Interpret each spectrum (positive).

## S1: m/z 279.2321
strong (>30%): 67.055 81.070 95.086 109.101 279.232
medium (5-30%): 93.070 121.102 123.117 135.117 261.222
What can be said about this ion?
Composition C18H31O2+; not identified further. Likely class: Fatty Acyls. May be an in-source fragment. Confidence 1.00. It comes off at 275 s.
Peak formulas, by exact mass: 67.055: C5H7+; 81.070: C6H9+ (loss of C12H22O2); 93.070: C7H9+ (loss of C11H22O2); 95.086: C7H11+ (loss of C11H20O2); 109.101: C8H13+ (loss of C10H18O2); 121.102: C9H13+ (loss of C9H18O2); 123.117: C9H15+ (loss of C9H16O2); 135.117: C10H15+ (loss of C8H16O2); 261.222: C18H29O+ (loss of H2O); 279.232: C18H31O2+ (precursor)

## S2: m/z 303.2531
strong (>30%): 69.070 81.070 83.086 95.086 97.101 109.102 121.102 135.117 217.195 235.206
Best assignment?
Level 3: related to the [M+H]+ ion of Nephrosteranic acid, CCCCCCCCCCCC1OC(=O)C(C)C1C(=O)O, with +H4 (+4.0313 Da). (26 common, 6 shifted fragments) That gives C17H34O4 ([M+H]+). The formula is firmer than the structure. It comes off at 275 s.
Peak formulas, by exact mass: 69.070: C5H9+; 81.070: C6H9+; 83.086: C6H11+; 95.086: C7H11+; 97.101: C7H13+; 109.102: C8H13+ (loss of C9H22O4); 121.102: C9H13+ (loss of C8H22O4); 135.117: C10H15+ (loss of C7H20O4); 217.195: C16H25+ (loss of CH10O4); 235.206: C16H27O+ (loss of CH8O3)

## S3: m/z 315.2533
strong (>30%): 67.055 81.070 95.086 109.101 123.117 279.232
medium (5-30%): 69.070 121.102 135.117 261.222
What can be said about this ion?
C18H35O4+; most likely C18H34O4 as [M+H]+. No structure assigned. Likely class: Fatty Acyls. Confidence 0.82. It comes off at 277 s.
Peak formulas, by exact mass: 67.055: C5H7+; 69.070: C5H9+; 81.070: C6H9+; 95.086: C7H11+; 109.101: C8H13+; 121.102: C9H13+ (loss of C9H22O4); 123.117: C9H15+ (loss of C9H20O4); 135.117: C10H15+ (loss of C8H20O4); 261.222: C18H29O+ (loss of 3 H2O); 279.232: C18H31O2+ (loss of 2 H2O)

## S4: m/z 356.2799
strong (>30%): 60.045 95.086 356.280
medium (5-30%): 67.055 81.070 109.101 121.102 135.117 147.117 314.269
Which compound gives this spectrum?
Composition C20H38NO4+; not identified further. Confidence 1.00. It comes off at 277 s.
Peak formulas, by exact mass: 60.045: C2H6NO+; 67.055: C5H7+; 81.070: C6H9+; 95.086: C7H11+; 109.101: C8H13+; 121.102: C9H13+; 135.117: C10H15+; 147.117: C11H15+; 314.269: C18H36NO3+ (loss of C2H2O); 356.280: C20H38NO4+ (precursor)

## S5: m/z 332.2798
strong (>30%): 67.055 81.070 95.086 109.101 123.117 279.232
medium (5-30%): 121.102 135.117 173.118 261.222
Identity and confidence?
C18H38NO4+; most likely C18H34O4 as [M+NH4]+. No structure assigned. Confidence 0.98. It comes off at 277 s.
Peak formulas, by exact mass: 67.055: C5H7+; 81.070: C6H9+; 95.086: C7H11+; 109.101: C8H13+; 121.102: C9H13+; 123.117: C9H15+; 135.117: C10H15+ (loss of C8H23NO4); 173.118: C9H17O3+ (loss of C9H21NO); 261.222: C18H29O+ (loss of H9NO3); 279.232: C18H31O2+ (loss of 2 H2O + NH3)

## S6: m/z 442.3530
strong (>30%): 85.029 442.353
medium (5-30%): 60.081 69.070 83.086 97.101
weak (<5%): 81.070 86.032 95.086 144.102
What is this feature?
Level 3: CAR 18:1;O | C25H47NO5 | [M+H]+. The places of the oxygens and of any double bond are not determined. It comes off at 278 s.
Peak formulas, by exact mass: 60.081: C3H10N+; 69.070: C5H9+; 81.070: C6H9+; 83.086: C6H11+; 85.029: C4H5O2+; 95.086: C7H11+; 97.101: C7H13+; 144.102: C7H14NO2+; 442.353: C25H48NO5+ (precursor)

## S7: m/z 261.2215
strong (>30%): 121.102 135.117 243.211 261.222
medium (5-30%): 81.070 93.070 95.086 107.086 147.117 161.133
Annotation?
Composition C18H29O+; not identified further. Confidence 1.00. It comes off at 278 s.
Peak formulas, by exact mass: 81.070: C6H9+ (loss of C12H20O); 93.070: C7H9+ (loss of C11H20O); 95.086: C7H11+ (loss of C11H18O); 107.086: C8H11+ (loss of C10H18O); 121.102: C9H13+ (loss of C9H16O); 135.117: C10H15+ (loss of C8H14O); 147.117: C11H15+ (loss of C7H14O); 161.133: C12H17+ (loss of C6H12O); 243.211: C18H27+ (loss of H2O); 261.222: C18H29O+ (precursor)

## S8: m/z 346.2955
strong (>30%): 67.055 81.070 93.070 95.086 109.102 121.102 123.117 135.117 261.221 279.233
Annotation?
C19H40NO4+; most likely C19H36O4 as [M+NH4]+. No structure assigned. Confidence 0.92. It comes off at 278 s.
Peak formulas, by exact mass: 67.055: C5H7+; 81.070: C6H9+; 93.070: C7H9+; 95.086: C7H11+; 109.102: C8H13+; 121.102: C9H13+; 123.117: C9H15+; 135.117: C10H15+; 261.221: C18H29O+ (loss of CH11NO3); 279.233: C18H31O2+ (loss of CH9NO2)

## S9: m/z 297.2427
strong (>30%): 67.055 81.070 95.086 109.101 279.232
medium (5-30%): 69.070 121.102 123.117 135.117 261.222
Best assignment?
Composition C18H33O3+; not identified further. Confidence 1.00. It comes off at 279 s.
Peak formulas, by exact mass: 67.055: C5H7+; 69.070: C5H9+; 81.070: C6H9+; 95.086: C7H11+; 109.101: C8H13+ (loss of C10H20O3); 121.102: C9H13+ (loss of C9H20O3); 123.117: C9H15+ (loss of C9H18O3); 135.117: C10H15+ (loss of C8H18O3); 261.222: C18H29O+ (loss of 2 H2O); 279.232: C18H31O2+ (loss of H2O)

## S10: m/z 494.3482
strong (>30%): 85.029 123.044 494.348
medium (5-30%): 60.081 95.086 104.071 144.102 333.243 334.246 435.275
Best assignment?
Fragments are those of a acylcarnitine. Mass fits CAR 21:4;O2, C28H47NO6, as [M+H]+. It comes off at 280 s.
Peak formulas, by exact mass: 60.081: C3H10N+; 85.029: C4H5O2+; 95.086: C7H11+; 104.071: C4H10NO2+; 123.044: C7H7O2+; 144.102: C7H14NO2+; 333.243: C21H33O3+ (loss of C7H15NO3); 435.275: C25H39O6+ (loss of C3H9N); 494.348: C28H48NO6+ (precursor)

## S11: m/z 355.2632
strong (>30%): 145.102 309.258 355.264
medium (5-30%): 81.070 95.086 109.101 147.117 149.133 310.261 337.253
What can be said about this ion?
Composition C24H35O2+; not identified further. Likely class: Steroids and steroid derivatives. May be an in-source fragment. Confidence 1.00. It comes off at 281 s.
Peak formulas, by exact mass: 81.070: C6H9+; 95.086: C7H11+; 109.101: C8H13+; 145.102: C11H13+; 147.117: C11H15+; 149.133: C11H17+; 309.258: C23H33+ (loss of CH2O2); 337.253: C24H33O+ (loss of H2O); 355.264: C24H35O2+ (precursor)

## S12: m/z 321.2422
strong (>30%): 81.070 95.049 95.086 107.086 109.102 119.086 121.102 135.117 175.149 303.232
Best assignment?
C20H33O3+; most likely C20H32O3 as [M+H]+. No structure assigned. Confidence 0.77. It comes off at 281 s.
Peak formulas, by exact mass: 81.070: C6H9+; 95.049: C6H7O+; 95.086: C7H11+; 107.086: C8H11+; 109.102: C8H13+; 119.086: C9H11+; 121.102: C9H13+; 135.117: C10H15+ (loss of C10H18O3); 175.149: C13H19+ (loss of C7H14O3); 303.232: C20H31O2+ (loss of H2O)

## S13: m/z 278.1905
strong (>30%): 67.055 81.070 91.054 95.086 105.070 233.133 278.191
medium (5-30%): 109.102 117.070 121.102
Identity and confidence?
Composition C20H24N+; not identified further. Likely class: Dibenzocycloheptenes. Confidence 1.00. It comes off at 285 s.
Peak formulas, by exact mass: 67.055: C5H7+; 81.070: C6H9+ (loss of C14H15N); 91.054: C7H7+ (loss of C13H17N); 95.086: C7H11+ (loss of C13H13N); 105.070: C8H9+ (loss of C12H15N); 109.102: C8H13+ (loss of C12H11N); 117.070: C9H9+ (loss of C11H15N); 121.102: C9H13+ (loss of C11H11N); 233.133: C18H17+ (loss of C2H7N); 278.191: C20H24N+ (precursor)

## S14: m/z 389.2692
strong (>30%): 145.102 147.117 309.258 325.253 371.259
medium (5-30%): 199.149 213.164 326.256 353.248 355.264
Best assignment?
Composition C24H37O4+; not identified further. Likely class: Steroids and steroid derivatives. Confidence 1.00. It comes off at 286 s.
Peak formulas, by exact mass: 145.102: C11H13+; 147.117: C11H15+; 199.149: C15H19+ (loss of C9H18O4); 213.164: C16H21+ (loss of C8H16O4); 309.258: C23H33+ (loss of CH4O4); 325.253: C23H33O+ (loss of CH2O2 + H2O); 353.248: C24H33O2+ (loss of 2 H2O); 371.259: C24H35O3+ (loss of H2O)

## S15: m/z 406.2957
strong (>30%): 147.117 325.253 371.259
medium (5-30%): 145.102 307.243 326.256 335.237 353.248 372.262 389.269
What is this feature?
Composition C24H40NO4+; not identified further. Likely class: Steroids and steroid derivatives. Confidence 1.00. It comes off at 286 s.
Peak formulas, by exact mass: 145.102: C11H13+; 147.117: C11H15+; 307.243: C23H31+ (loss of CH9NO4); 325.253: C23H33O+ (loss of CH7NO3); 335.237: C24H31O+ (loss of H9NO3); 353.248: C24H33O2+ (loss of 2 H2O + NH3); 371.259: C24H35O3+ (loss of H2O + NH3); 389.269: C24H37O4+ (loss of NH3)

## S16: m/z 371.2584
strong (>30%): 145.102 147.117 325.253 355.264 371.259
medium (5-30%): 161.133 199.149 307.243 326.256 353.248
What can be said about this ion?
Composition C24H35O3+; not identified further. Likely class: Steroids and steroid derivatives. Confidence 1.00. It comes off at 287 s.
Peak formulas, by exact mass: 145.102: C11H13+; 147.117: C11H15+; 161.133: C12H17+; 199.149: C15H19+ (loss of C9H16O3); 307.243: C23H31+ (loss of CH2O2 + H2O); 325.253: C23H33O+ (loss of CH2O2); 353.248: C24H33O2+ (loss of H2O); 371.259: C24H35O3+ (precursor)

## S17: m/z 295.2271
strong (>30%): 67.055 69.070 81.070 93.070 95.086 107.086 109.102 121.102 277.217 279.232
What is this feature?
Composition C18H31O3+; not identified further. Confidence 1.00. It comes off at 291 s.
Peak formulas, by exact mass: 67.055: C5H7+; 69.070: C5H9+; 81.070: C6H9+; 93.070: C7H9+; 95.086: C7H11+; 107.086: C8H11+ (loss of C10H20O3); 109.102: C8H13+ (loss of C10H18O3); 121.102: C9H13+ (loss of C9H18O3); 277.217: C18H29O2+ (loss of H2O)

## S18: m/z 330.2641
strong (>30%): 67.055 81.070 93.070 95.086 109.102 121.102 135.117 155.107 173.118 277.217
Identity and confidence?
Composition C18H36NO4+; not identified further. Confidence 1.00. It comes off at 295 s.
Peak formulas, by exact mass: 67.055: C5H7+; 81.070: C6H9+; 93.070: C7H9+; 95.086: C7H11+; 109.102: C8H13+; 121.102: C9H13+; 135.117: C10H15+ (loss of C8H21NO4); 155.107: C9H15O2+ (loss of C9H21NO2); 173.118: C9H17O3+ (loss of C9H19NO); 277.217: C18H29O2+ (loss of 2 H2O + NH3)

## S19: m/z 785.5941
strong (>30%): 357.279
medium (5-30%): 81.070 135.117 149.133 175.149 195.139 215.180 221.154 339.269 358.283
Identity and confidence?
Composition C48H81O8+; not identified further. Likely class: Steroids and steroid derivatives. Confidence 1.00. It comes off at 296 s.
Candidates for C24H40O4 [2M+H]+, with the chance of each: 30% Deoxycholic acid, CC(CCC(=O)O)C1CCC2C3CCC4CC(O)CCC4(C)C3CC(O)C12C; 13% ChenoDeoxyCholic acid, CC(CCC(=O)O)C1CCC2C3C(O)CC4CC(O)CCC4(C)C3CCC12C; 5% Hyodeoxycholic acid, CC(CCC(=O)O)C1CCC2C3CC(O)C4CC(O)CCC4(C)C3CCC12C; 4% CC(CCC(=O)O)C1CCC2C3CCC4CC(O)CCC4(C)C3C(O)CC12C; 3% 1beta,3alpha-Dihydroxy-5beta-cholan-24-oic Acid, CC(CCC(=O)O)C1CCC2C3CCC4CC(O)CC(O)C4(C)C3CCC12C; 45% not listed
Peak formulas, by exact mass: 81.070: C6H9+; 135.117: C10H15+; 149.133: C11H17+; 175.149: C13H19+; 195.139: C12H19O2+; 215.180: C16H23+; 221.154: C14H21O2+; 339.269: C24H35O+; 357.279: C24H37O2+

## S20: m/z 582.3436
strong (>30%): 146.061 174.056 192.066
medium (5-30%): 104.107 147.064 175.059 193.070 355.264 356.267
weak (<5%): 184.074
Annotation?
C34H48NO7+; most likely C34H47NO7 as [M+H]+. No structure assigned. Confidence 0.91. It comes off at 298 s.
Candidates for C34H47NO7 [M+H]+, with the chance of each: 19% CC(CCC(=O)O)C1CCC2C3C(O)CC4CC(OC(=O)CC5C(=O)Nc6ccccc65)CCC4(C)C3CC(O)C12C (in silico); 81% not listed
Peak formulas, by exact mass: 104.107: C5H14NO+; 146.061: C9H8NO+; 174.056: C10H8NO2+; 192.066: C10H10NO3+; 355.264: C24H35O2+

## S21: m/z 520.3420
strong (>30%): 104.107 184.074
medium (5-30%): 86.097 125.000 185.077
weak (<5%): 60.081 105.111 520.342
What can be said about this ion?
Level 3: LPC 18:2 | C26H50NO7P | [M+H]+. It comes off at 300 s.
Peak formulas, by exact mass: 60.081: C3H10N+; 86.097: C5H12N+; 104.107: C5H14NO+; 125.000: C2H6O4P+; 184.074: C5H15NO4P+; 520.342: C26H51NO7P+ (precursor)

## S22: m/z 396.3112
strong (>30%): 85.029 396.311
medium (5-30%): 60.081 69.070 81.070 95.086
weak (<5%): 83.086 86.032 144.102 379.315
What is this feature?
Lipid: CAR 16:2 (C23H41NO4, [M+H]+). It comes off at 300 s.
Peak formulas, by exact mass: 60.081: C3H10N+; 69.070: C5H9+; 81.070: C6H9+; 83.086: C6H11+; 85.029: C4H5O2+; 95.086: C7H11+; 396.311: C23H42NO4+ (precursor)

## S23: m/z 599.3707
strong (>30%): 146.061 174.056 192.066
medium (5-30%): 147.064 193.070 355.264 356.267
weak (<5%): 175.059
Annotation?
C34H51N2O7+; most likely C34H47NO7 as [M+NH4]+. No structure assigned. Confidence 0.98. It comes off at 300 s.
Candidates for C34H47NO7 [M+NH4]+, with the chance of each: 15% CC(CCC(=O)O)C1CCC2C3C(O)CC4CC(OC(=O)CC5C(=O)Nc6ccccc65)CCC4(C)C3CC(O)C12C (in silico); 85% not listed
Peak formulas, by exact mass: 146.061: C9H8NO+; 174.056: C10H8NO2+; 192.066: C10H10NO3+; 355.264: C24H35O2+

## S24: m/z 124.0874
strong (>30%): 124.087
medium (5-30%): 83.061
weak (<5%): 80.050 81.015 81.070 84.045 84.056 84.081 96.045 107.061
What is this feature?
Composition C6H10N3+; not identified further. Confidence 1.00. It comes off at 302 s.
Peak formulas, by exact mass: 80.050: C5H6N+ (loss of CH4N2); 83.061: C4H7N2+ (loss of C2H3N); 84.056: C3H6N3+ (loss of C3H4); 84.081: C5H10N+ (loss of CN2); 107.061: C6H7N2+ (loss of NH3); 124.087: C6H10N3+ (precursor)

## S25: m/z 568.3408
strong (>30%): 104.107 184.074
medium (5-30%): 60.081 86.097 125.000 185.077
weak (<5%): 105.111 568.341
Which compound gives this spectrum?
lysophosphatidylcholine; LPC 22:6; C30H50NO7P; [M+H]+. It comes off at 302 s.
Peak formulas, by exact mass: 60.081: C3H10N+; 86.097: C5H12N+; 104.107: C5H14NO+; 125.000: C2H6O4P+; 184.074: C5H15NO4P+; 568.341: C30H51NO7P+ (precursor)

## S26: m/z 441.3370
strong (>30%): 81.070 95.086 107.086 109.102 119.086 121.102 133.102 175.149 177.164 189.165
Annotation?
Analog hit: Obeticholic acid | CCC1C(O)C2C3CCC(C(C)CCC(=O)O)C3(C)CCC2C2(C)CCC(O)CC12 | [M+H-2H2O]+ | delta +56.0262 | +C3H4O. (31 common, 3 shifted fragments) That gives C29H45O3+. The link is tentative. It comes off at 303 s.
Peak formulas, by exact mass: 81.070: C6H9+; 95.086: C7H11+; 107.086: C8H11+; 109.102: C8H13+; 119.086: C9H11+; 121.102: C9H13+; 133.102: C10H13+; 175.149: C13H19+; 177.164: C13H21+; 189.165: C14H21+

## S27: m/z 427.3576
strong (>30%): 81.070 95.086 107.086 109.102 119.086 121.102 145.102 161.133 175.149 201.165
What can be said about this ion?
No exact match. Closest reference: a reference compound, CC(=CCCC(C)C1CCC2(C)C3=CCC4C(C)(C)C(=O)CCC4(C)C3CCC12C)C(=O)O ([M+H]+ 455.3520), shifted by -27.9949 (-CO). (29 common, 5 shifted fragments) Likely C29H46O2, observed as [M+H]+. The link is tentative. It comes off at 303 s.
Peak formulas, by exact mass: 81.070: C6H9+; 95.086: C7H11+; 107.086: C8H11+; 109.102: C8H13+; 119.086: C9H11+; 121.102: C9H13+; 145.102: C11H13+; 161.133: C12H17+; 175.149: C13H19+; 201.165: C15H21+

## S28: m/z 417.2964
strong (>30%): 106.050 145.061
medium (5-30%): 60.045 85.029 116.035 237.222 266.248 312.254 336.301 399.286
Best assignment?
C21H41N2O6+; most likely C21H40N2O6 as [M+H]+. No structure assigned. Likely class: Carboxylic acids and derivatives. Confidence 0.97. It comes off at 304 s.
Candidates for C21H40N2O6 [M+H]+, with the chance of each: 15% CCCCCCCCCCCCCC(O)CC(=O)NCC(=O)NC(CO)C(=O)O (in silico); 6% CC(C)CCCCCCCCCCC(O)CC(=O)NCC(=O)NC(CO)C(=O)O (in silico); 79% not listed
Peak formulas, by exact mass: 60.045: C2H6NO+; 85.029: C4H5O2+; 106.050: C3H8NO3+; 116.035: C4H6NO3+; 145.061: C5H9N2O3+; 237.222: C16H29O+ (loss of C5H12N2O5); 266.248: C17H32NO+ (loss of C4H9NO5); 312.254: C18H34NO3+ (loss of C3H7NO3); 399.286: C21H39N2O5+ (loss of H2O)

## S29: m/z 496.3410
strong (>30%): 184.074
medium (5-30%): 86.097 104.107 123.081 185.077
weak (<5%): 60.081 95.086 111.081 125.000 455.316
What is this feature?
Level 3: LPC 16:0 | C24H50NO7P | [M+H]+. It comes off at 305 s.
Peak formulas, by exact mass: 86.097: C5H12N+; 104.107: C5H14NO+; 123.081: C8H11O+; 125.000: C2H6O4P+; 184.074: C5H15NO4P+

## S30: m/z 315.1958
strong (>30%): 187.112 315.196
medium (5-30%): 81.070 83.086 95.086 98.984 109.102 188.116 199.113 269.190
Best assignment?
Composition C20H27O3+; not identified further. Confidence 1.00. It comes off at 306 s.
Peak formulas, by exact mass: 81.070: C6H9+; 83.086: C6H11+; 95.086: C7H11+; 109.102: C8H13+; 187.112: C13H15O+ (loss of C7H12O2); 199.113: C14H15O+ (loss of C6H12O2); 269.190: C19H25O+ (loss of CH2O2); 315.196: C20H27O3+ (precursor)

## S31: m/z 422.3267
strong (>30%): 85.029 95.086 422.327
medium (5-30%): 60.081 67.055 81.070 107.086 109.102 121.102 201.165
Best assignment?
Composition C25H44NO4+; not identified further. Likely class: Fatty Acyls. Confidence 1.00. It comes off at 307 s.
Peak formulas, by exact mass: 60.081: C3H10N+; 67.055: C5H7+; 81.070: C6H9+; 85.029: C4H5O2+; 95.086: C7H11+; 107.086: C8H11+; 109.102: C8H13+; 121.102: C9H13+; 201.165: C15H21+; 422.327: C25H44NO4+ (precursor)

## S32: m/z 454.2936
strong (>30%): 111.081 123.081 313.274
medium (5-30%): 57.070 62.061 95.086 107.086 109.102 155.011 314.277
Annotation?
Fragments are those of a lysophosphatidylethanolamine. Mass fits LPE 16:0, C21H44NO7P, as [M+H]+. It comes off at 307 s.
Peak formulas, by exact mass: 57.070: C4H9+; 62.061: C2H8NO+; 95.086: C7H11+; 107.086: C8H11+; 109.102: C8H13+; 111.081: C7H11O+; 123.081: C8H11O+; 155.011: C3H8O5P+; 313.274: C19H37O3+ (loss of C2H8NO4P)

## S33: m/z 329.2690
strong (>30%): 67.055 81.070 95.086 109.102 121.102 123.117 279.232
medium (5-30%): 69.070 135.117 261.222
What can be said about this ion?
C19H37O4+; most likely C19H36O4 as [M+H]+. No structure assigned. Confidence 0.86. It comes off at 308 s.
Peak formulas, by exact mass: 67.055: C5H7+; 69.070: C5H9+; 81.070: C6H9+; 95.086: C7H11+; 109.102: C8H13+; 121.102: C9H13+; 123.117: C9H15+; 135.117: C10H15+ (loss of C9H22O4); 261.222: C18H29O+ (loss of CH8O3); 279.232: C18H31O2+ (loss of CH6O2)

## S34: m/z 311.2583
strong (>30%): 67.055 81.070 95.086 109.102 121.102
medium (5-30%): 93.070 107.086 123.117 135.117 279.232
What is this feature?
Composition C19H35O3+; not identified further. Confidence 1.00. It comes off at 308 s.
Peak formulas, by exact mass: 67.055: C5H7+; 81.070: C6H9+; 93.070: C7H9+; 95.086: C7H11+; 107.086: C8H11+; 109.102: C8H13+; 121.102: C9H13+ (loss of C10H22O3); 123.117: C9H15+ (loss of C10H20O3); 135.117: C10H15+ (loss of C9H20O3); 279.232: C18H31O2+ (loss of CH4O)

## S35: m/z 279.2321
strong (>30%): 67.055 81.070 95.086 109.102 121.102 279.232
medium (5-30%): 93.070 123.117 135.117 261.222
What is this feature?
Composition C18H31O2+; not identified further. Likely class: Fatty Acyls. Confidence 1.00. It comes off at 308 s.
Peak formulas, by exact mass: 67.055: C5H7+; 81.070: C6H9+ (loss of C12H22O2); 93.070: C7H9+ (loss of C11H22O2); 95.086: C7H11+ (loss of C11H20O2); 109.102: C8H13+ (loss of C10H18O2); 121.102: C9H13+ (loss of C9H18O2); 123.117: C9H15+ (loss of C9H16O2); 135.117: C10H15+ (loss of C8H16O2); 261.222: C18H29O+ (loss of H2O); 279.232: C18H31O2+ (precursor)

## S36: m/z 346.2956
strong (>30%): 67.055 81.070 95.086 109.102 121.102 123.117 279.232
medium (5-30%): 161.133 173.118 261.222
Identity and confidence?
C19H40NO4+; most likely C19H36O4 as [M+NH4]+. No structure assigned. Confidence 0.94. It comes off at 309 s.
Peak formulas, by exact mass: 67.055: C5H7+; 81.070: C6H9+; 95.086: C7H11+; 109.102: C8H13+; 121.102: C9H13+; 123.117: C9H15+; 161.133: C12H17+ (loss of C7H23NO4); 173.118: C9H17O3+ (loss of C10H23NO); 261.222: C18H29O+ (loss of CH11NO3); 279.232: C18H31O2+ (loss of CH9NO2)

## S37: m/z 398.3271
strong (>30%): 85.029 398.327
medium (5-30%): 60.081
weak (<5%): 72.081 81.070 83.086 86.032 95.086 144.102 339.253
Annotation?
Level 3: CAR 16:1 | C23H43NO4 | [M+H]+. It comes off at 310 s.
Peak formulas, by exact mass: 60.081: C3H10N+; 85.029: C4H5O2+; 398.327: C23H44NO4+ (precursor)

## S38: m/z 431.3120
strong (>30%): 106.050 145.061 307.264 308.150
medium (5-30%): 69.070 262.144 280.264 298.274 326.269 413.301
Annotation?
C22H43N2O6+; most likely C22H42N2O6 as [M+H]+. No structure assigned. Likely class: Carboxylic acids and derivatives. Confidence 1.00. It comes off at 310 s.
Candidates for C22H42N2O6 [M+H]+, with the chance of each: 23% N-3-hydroxy-13-methyl-hexadecanoyl glycyl-serine, CC(C)CCCCCCCCCCCC(O)CC(=O)NCC(=O)NC(CO)C(=O)O; 6% CCCCCCCCCCCCCCC(O)CC(=O)NCC(=O)NC(CO)C(=O)O (in silico); 3% CCCC(C)CCCCCCCCCC(O)CC(=O)NCC(=O)NC(CO)C(=O)O; 68% not listed
Peak formulas, by exact mass: 69.070: C5H9+; 106.050: C3H8NO3+; 145.061: C5H9N2O3+; 280.264: C18H34NO+ (loss of C4H9NO5); 298.274: C18H36NO2+ (loss of C4H7NO4); 307.264: C20H35O2+ (loss of C2H8N2O4); 326.269: C19H36NO3+ (loss of C3H7NO3); 413.301: C22H41N2O5+ (loss of H2O)

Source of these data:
Organism or sample type: Mus musculus
Acquired on: Q-Exactive
Study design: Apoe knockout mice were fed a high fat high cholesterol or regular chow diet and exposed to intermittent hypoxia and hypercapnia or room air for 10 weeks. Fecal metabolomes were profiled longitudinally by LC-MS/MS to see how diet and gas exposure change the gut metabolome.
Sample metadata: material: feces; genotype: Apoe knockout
Study: ApoEKO IHC mousegut
